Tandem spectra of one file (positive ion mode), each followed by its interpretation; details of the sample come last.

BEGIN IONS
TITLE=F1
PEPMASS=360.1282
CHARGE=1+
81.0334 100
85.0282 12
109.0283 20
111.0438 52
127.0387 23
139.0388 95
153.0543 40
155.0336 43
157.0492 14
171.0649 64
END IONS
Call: C15H22NO9+; most likely C15H18O9 as [M+NH4]+. No structure assigned. Confidence 0.97. Eluted at 3.0 min.
Peak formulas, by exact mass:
- m/z 81.0334 C5H5O+
- m/z 85.0282 C4H5O2+
- m/z 109.0283 C6H5O2+
- m/z 111.0438 C6H7O2+
- m/z 127.0387 C6H7O3+
- m/z 139.0388 C7H7O3+
- m/z 153.0543 C8H9O3+
- m/z 155.0336 C7H7O4+
- m/z 157.0492 C7H9O4+
- m/z 171.0649 C8H11O4+

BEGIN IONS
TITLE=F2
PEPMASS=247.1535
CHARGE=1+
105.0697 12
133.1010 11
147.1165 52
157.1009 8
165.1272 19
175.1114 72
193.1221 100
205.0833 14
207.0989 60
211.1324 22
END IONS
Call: C12H23O5+; most likely C12H22O5 as [M+H]+. No structure assigned. Confidence 0.99. Eluted at 3.0 min.
Peak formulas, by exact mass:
- m/z 105.0697 C8H9+
- m/z 133.1010 C10H13+
- m/z 147.1165 C11H15+
- m/z 157.1009 C12H13+ (H10O5 lost)
- m/z 165.1272 C11H17O+ (CH6O4 lost)
- m/z 175.1114 C12H15O+ (H8O4 lost)
- m/z 193.1221 C12H17O2+ (3 H2O lost)
- m/z 211.1324 C12H19O3+ (2 H2O lost)
Ranked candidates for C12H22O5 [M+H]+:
- 6-hydroxydodecanedioic acid, O=C(O)CCCCCC(O)CCCCC(=O)O: 12%
- 5-hydroxydodecanedioic acid, O=C(O)CCCCCCC(O)CCCC(=O)O: 7%
- none of these: 81%

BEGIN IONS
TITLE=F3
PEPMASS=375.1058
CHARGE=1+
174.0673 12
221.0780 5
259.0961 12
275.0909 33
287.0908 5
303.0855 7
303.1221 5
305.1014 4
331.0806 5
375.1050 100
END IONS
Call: The ion is best explained as C19H19O8+. Eluted at 3.5 min.
Peak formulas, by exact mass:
- m/z 174.0673 C11H10O2+•
- m/z 259.0961 C15H15O4+
- m/z 275.0909 C15H15O5+
- m/z 287.0908 C16H15O5+ (C3H4O3 lost)
- m/z 303.0855 C16H15O6+ (C3H4O2 lost)
- m/z 303.1221 C17H19O5+ (C2O3 lost)
- m/z 305.1014 C16H17O6+ (C3H2O2 lost)
- m/z 331.0806 C17H15O7+ (C2H4O lost)
- m/z 375.1050 precursor

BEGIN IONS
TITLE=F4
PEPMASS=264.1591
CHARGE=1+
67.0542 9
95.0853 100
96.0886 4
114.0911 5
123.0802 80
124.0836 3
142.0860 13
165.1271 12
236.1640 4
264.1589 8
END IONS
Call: The ion is C15H22NO3+. Confidence 0.99. Eluted at 3.2 min.
Peak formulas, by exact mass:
- m/z 67.0542 C5H7+
- m/z 95.0853 C7H11+
- m/z 114.0911 C6H12NO+
- m/z 123.0802 C8H11O+
- m/z 142.0860 C7H12NO2+
- m/z 165.1271 C11H17O+ (C4H5NO2 lost)
- m/z 236.1640 C14H22NO2+ (CO lost)
- m/z 264.1589 precursor

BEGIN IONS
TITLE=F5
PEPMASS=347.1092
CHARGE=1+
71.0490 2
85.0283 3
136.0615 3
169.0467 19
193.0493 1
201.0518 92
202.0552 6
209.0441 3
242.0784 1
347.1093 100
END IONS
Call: C16H20NaO7+; most likely C16H20O7 as [M+Na]+. No structure assigned. Confidence 0.97. Eluted at 3.4 min.
Peak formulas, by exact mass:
- m/z 169.0467 C6H10NaO4+
- m/z 201.0518 C10H10NaO3+
- m/z 347.1093 precursor

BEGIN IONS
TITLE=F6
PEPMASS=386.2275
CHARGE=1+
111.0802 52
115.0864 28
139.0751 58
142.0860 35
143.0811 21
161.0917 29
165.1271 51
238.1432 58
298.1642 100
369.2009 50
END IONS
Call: The ion is C18H32N3O6+. Confidence 0.94. Eluted at 3.1 min.
Peak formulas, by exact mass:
- m/z 111.0802 C7H11O+
- m/z 115.0864 C5H11N2O+
- m/z 139.0751 C8H11O2+
- m/z 142.0860 C7H12NO2+
- m/z 143.0811 C6H11N2O2+
- m/z 161.0917 C6H13N2O3+
- m/z 165.1271 C11H17O+
- m/z 238.1432 C13H20NO3+
- m/z 298.1642 C15H24NO5+ (C3H8N2O lost)
- m/z 369.2009 C18H29N2O6+ (NH3 lost)

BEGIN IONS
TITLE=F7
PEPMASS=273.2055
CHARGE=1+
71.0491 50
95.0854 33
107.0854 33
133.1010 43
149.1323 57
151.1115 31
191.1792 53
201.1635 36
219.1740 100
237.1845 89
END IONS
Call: C15H29O4+; most likely C15H28O4 as [M+H]+. No structure assigned. Confidence 0.96. Eluted at 3.3 min.
Peak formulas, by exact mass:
- m/z 71.0491 C4H7O+
- m/z 95.0854 C7H11+
- m/z 107.0854 C8H11+
- m/z 133.1010 C10H13+
- m/z 149.1323 C11H17+
- m/z 191.1792 C14H23+ (CH6O4 lost)
- m/z 201.1635 C15H21+ (H8O4 lost)
- m/z 219.1740 C15H23O+ (3 H2O lost)
- m/z 237.1845 C15H25O2+ (2 H2O lost)

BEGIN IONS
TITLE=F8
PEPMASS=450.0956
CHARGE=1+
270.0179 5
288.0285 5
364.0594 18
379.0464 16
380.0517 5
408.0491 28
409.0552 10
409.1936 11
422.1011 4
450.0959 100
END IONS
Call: Formula C19H19N3O8S ([M+H]+), rings plus double bonds: 12. No structure assigned. Eluted at 2.9 min.
Peak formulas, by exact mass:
- m/z 364.0594 C15H14N3O6S+ (C4H6O2 lost)
- m/z 408.0491 C16H14N3O8S+ (C3H6 lost)
- m/z 422.1011 C18H20N3O7S+ (CO lost)
- m/z 450.0959 precursor

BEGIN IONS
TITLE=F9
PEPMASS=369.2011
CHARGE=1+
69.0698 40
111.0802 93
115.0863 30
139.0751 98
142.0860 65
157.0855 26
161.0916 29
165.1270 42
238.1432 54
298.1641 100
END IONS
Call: The ion is C18H29N2O6+. Confidence 0.94. Eluted at 3.1 min.
Peak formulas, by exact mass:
- m/z 69.0698 C5H9+
- m/z 111.0802 C7H11O+
- m/z 115.0863 C5H11N2O+
- m/z 139.0751 C8H11O2+
- m/z 142.0860 C7H12NO2+
- m/z 157.0855 C8H13O3+
- m/z 161.0916 C6H13N2O3+
- m/z 165.1270 C11H17O+
- m/z 238.1432 C13H20NO3+
- m/z 298.1641 C15H24NO5+ (C3H5NO lost)

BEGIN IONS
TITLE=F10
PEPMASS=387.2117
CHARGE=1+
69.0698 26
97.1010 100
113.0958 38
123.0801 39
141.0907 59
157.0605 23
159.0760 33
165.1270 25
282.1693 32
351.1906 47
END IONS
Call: Best formula C18H30N2O7 as [M+H]+; not identified further. Eluted at 2.8 min.
Peak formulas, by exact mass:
- m/z 69.0698 C5H9+
- m/z 97.1010 C7H13+
- m/z 113.0958 C7H13O+
- m/z 123.0801 C8H11O+
- m/z 141.0907 C8H13O2+
- m/z 157.0605 C6H9N2O3+
- m/z 159.0760 C6H11N2O3+
- m/z 165.1270 C11H17O+
- m/z 282.1693 C15H24NO4+
- m/z 351.1906 C18H27N2O5+ (2 H2O lost)

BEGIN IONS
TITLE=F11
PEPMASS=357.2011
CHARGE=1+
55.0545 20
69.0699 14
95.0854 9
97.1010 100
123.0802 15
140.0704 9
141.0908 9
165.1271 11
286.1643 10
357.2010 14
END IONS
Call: Ion formula probably C17H29N2O6+. Confidence 0.64. Eluted at 3.1 min.
Peak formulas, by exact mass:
- m/z 55.0545 C4H7+
- m/z 69.0699 C5H9+
- m/z 95.0854 C7H11+
- m/z 97.1010 C7H13+
- m/z 123.0802 C8H11O+
- m/z 140.0704 C7H10NO2+
- m/z 141.0908 C8H13O2+
- m/z 165.1271 C11H17O+
- m/z 286.1643 C14H24NO5+ (C3H5NO lost)
- m/z 357.2010 precursor

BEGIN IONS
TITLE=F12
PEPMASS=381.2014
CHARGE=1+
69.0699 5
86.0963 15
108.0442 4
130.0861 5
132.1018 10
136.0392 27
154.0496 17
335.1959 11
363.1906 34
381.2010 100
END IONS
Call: Formula C19H28N2O6 ([M+H]+), rings plus double bonds: 7. No structure assigned. Eluted at 3.5 min.
Peak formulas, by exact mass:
- m/z 69.0699 C5H9+
- m/z 86.0963 C5H12N+
- m/z 108.0442 C6H6NO+
- m/z 130.0861 C6H12NO2+
- m/z 132.1018 C6H14NO2+
- m/z 136.0392 C7H6NO2+
- m/z 154.0496 C7H8NO3+
- m/z 335.1959 C18H27N2O4+ (CH2O2 lost)
- m/z 363.1906 C19H27N2O5+ (H2O lost)
- m/z 381.2010 precursor

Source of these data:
Source: Alternaria
MS platform: Q Exactive
Extract: ethyl acetate
Method: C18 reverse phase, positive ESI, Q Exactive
Time: 3 weeks
Material: fungal culture extract
Title: Chemical and Genetic Fungal Diversity
